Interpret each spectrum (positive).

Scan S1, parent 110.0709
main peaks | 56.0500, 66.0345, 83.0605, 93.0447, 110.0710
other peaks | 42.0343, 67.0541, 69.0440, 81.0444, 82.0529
The ion is C5H8N3+. Possibly formed in the source. Retention 32.1 min.
Assigned peaks: 42.0343 C2H4N+ (loss of C3H4N2); 56.0500 C3H6N+ (loss of C2H2N2); 66.0345 C4H4N+ (loss of CH4N2); 69.0440 C3H5N2+ (loss of C2H3N); 81.0444 C4H5N2+ (loss of CH3N); 83.0605 C4H7N2+ (loss of HCN); 93.0447 C5H5N2+ (loss of NH3); 110.0710 precursor

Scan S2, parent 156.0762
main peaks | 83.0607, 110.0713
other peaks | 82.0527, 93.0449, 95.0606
Putatively histidine (C6H9N3O2, [M+H]+): NC(Cc1c[nH]cn1)C(=O)O. (Carboxylic acids and derivatives). Retention 32.2 min.
Assigned peaks: 83.0607 C4H7N2+ (*Cc1c[nH]cn1); 93.0449 C5H5N2+ (loss of CH5NO2); 95.0606 C5H7N2+ (loss of CH3NO2); 110.0713 C5H8N3+ histidine immonium

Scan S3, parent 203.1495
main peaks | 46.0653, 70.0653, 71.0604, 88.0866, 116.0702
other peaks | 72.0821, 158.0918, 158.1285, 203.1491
C8H19N4O2+; most likely C8H18N4O2 as [M+H]+. No structure assigned. Likely class: Carboxylic acids and derivatives. Retention 32.3 min.
Assigned peaks: 46.0653 C2H8N+ (loss of C6H11N3O2); 70.0653 C4H8N+ (loss of C4H11N3O2); 71.0604 C3H7N2+ (loss of C5H12N2O2); 88.0866 C3H10N3+ (loss of C5H9NO2); 116.0702 C5H10NO2+ (loss of C3H9N3); 158.0918 C6H12N3O2+ (loss of C2H7N); 158.1285 C7H16N3O+ (loss of CH3NO); 203.1491 precursor

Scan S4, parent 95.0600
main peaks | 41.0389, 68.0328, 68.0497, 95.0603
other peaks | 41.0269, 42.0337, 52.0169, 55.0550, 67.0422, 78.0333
C5H7N2+; most likely C5H6N2 as [M+H]+. No structure assigned. Retention 32.4 min.
Assigned peaks: 41.0389 C3H5+ (loss of C2H2N2); 42.0337 C2H4N+ (loss of C3H3N); 55.0550 C4H7+ (loss of CN2); 68.0497 C4H6N+ (loss of HCN); 78.0333 C5H4N+ (loss of NH3); 95.0603 precursor

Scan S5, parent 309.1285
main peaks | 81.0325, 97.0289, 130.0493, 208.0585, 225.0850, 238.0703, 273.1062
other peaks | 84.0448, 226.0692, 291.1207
The ion is C11H21N2O8+. Likely class: Carboxylic acids and derivatives. Retention 32.5 min.
Assigned peaks: 81.0325 C5H5O+; 84.0448 C4H6NO+; 97.0289 C5H5O2+; 130.0493 C5H8NO3+ (loss of C6H13NO5); 226.0692 C10H12NO5+ (loss of CH9NO3); 238.0703 C11H12NO5+ (loss of H9NO3); 273.1062 C11H17N2O6+ (loss of 2 H2O)

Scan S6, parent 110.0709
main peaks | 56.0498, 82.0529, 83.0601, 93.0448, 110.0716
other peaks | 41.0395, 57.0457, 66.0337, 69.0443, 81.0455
The ion is C5H8N3+. Possibly formed in the source. Retention 32.6 min.
Assigned peaks: 41.0395 C3H5+ (loss of C2H3N3); 56.0498 C3H6N+ (loss of C2H2N2); 66.0337 C4H4N+ (loss of CH4N2); 69.0443 C3H5N2+ (loss of C2H3N); 81.0455 C4H5N2+ (loss of CH3N); 83.0601 C4H7N2+ (loss of HCN); 93.0448 C5H5N2+ (loss of NH3); 110.0716 precursor

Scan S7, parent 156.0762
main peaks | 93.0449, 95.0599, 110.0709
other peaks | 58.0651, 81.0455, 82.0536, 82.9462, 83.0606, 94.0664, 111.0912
histidine, C6H9N3O2, [M+H]+, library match (level 2). SMILES NC(Cc1c[nH]cn1)C(=O)O Isomers are not excluded. Compound class: Carboxylic acids and derivatives. Retention 32.7 min.
Assigned peaks: 81.0455 C4H5N2+ (*Cc1c[nH]cn1); 83.0606 C4H7N2+ (*Cc1c[nH]cn1); 93.0449 C5H5N2+ (loss of CH5NO2); 95.0599 C5H7N2+ (loss of CH3NO2); 110.0709 C5H8N3+ histidine immonium

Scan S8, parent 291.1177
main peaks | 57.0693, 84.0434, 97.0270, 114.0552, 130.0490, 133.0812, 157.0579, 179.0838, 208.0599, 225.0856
The ion is C11H19N2O7+. Another ion of the same compound would help confirm this. Retention 33.1 min.
Assigned peaks: 57.0693 C4H9+; 84.0434 C4H6NO+; 114.0552 C5H8NO2+ (loss of C6H11NO5); 130.0490 C5H8NO3+ (loss of C6H11NO4); 208.0599 C10H10NO4+ (loss of CH9NO3); 225.0856 C10H13N2O4+ (loss of CH6O3)

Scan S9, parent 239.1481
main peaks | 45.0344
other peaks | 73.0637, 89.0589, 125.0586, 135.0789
C10H23O6+; most likely C10H22O6 as [M+H]+. No structure assigned. Likely class: Organooxygen compounds. Retention 34.0 min.
Chance of each structure for C10H22O6 [M+H]+: pentaethylene glycol, OCCOCCOCCOCCOCCO: 0.30; none of these: 0.70
Assigned peaks: 45.0344 C2H5O+ (loss of C8H18O5); 73.0637 C4H9O+ (loss of C6H14O5); 89.0589 C4H9O2+ (loss of C6H14O4)

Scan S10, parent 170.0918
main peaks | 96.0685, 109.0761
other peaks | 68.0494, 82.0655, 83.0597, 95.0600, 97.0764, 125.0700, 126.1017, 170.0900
Level 2: 3-methylhistidine | C7H11N3O2 | [M+H]+ | Cn1cncc1CC(N)C(=O)O Alternative with the same formula: 1-Methyl-L-histidine (Cn1cnc(CC(N)C(=O)O)c1). Belongs to Organic acids and derivatives / Carboxylic acids and derivatives. Retention 34.5 min.
Assigned peaks: 68.0494 C4H6N+ (loss of C3H6N2O2); 83.0597 C4H7N2+ (loss of C3H5NO2); 95.0600 C5H7N2+ (loss of C2H5NO2); 97.0764 C5H9N2+ (loss of C2H3NO2); 109.0761 C6H9N2+ (loss of CH3NO2); 125.0700 C6H9N2O+ (loss of CH3NO); 126.1017 C6H12N3+ (loss of CO2)

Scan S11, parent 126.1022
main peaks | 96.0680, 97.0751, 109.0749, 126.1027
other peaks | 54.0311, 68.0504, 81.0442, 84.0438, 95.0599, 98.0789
C6H11N3, seen as [M+H]+. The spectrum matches 3-methylhistamine, Cn1cncc1CCN (MSI level 2). (Organoheterocyclic compounds / Azoles). Retention 34.6 min.
Assigned peaks: 81.0442 C4H5N2+ (loss of C2H7N); 95.0599 C5H7N2+ (loss of CH5N); 97.0751 C5H9N2+ (loss of CH3N); 109.0749 C6H9N2+ (loss of NH3); 126.1027 precursor

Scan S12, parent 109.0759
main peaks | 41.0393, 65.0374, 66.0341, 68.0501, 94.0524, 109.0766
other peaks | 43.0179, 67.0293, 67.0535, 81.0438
The ion is C6H9N2+. Co-elutes with S11, which gives this ion as a fragment: possibly formed in the source. Retention 34.7 min.
Assigned peaks: 41.0393 C3H5+ (loss of C3H4N2); 66.0341 C4H4N+ (loss of C2H5N); 67.0293 C3H3N2+ (loss of C3H6); 67.0535 C5H7+ (loss of CH2N2); 68.0501 C4H6N+ (loss of C2H3N); 81.0438 C4H5N2+ (loss of C2H4); 94.0524 C5H6N2+•; 109.0766 precursor

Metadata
Species: Homo sapiens
Mass spectrometer: 6545 Q-TOF LC/MS
Project: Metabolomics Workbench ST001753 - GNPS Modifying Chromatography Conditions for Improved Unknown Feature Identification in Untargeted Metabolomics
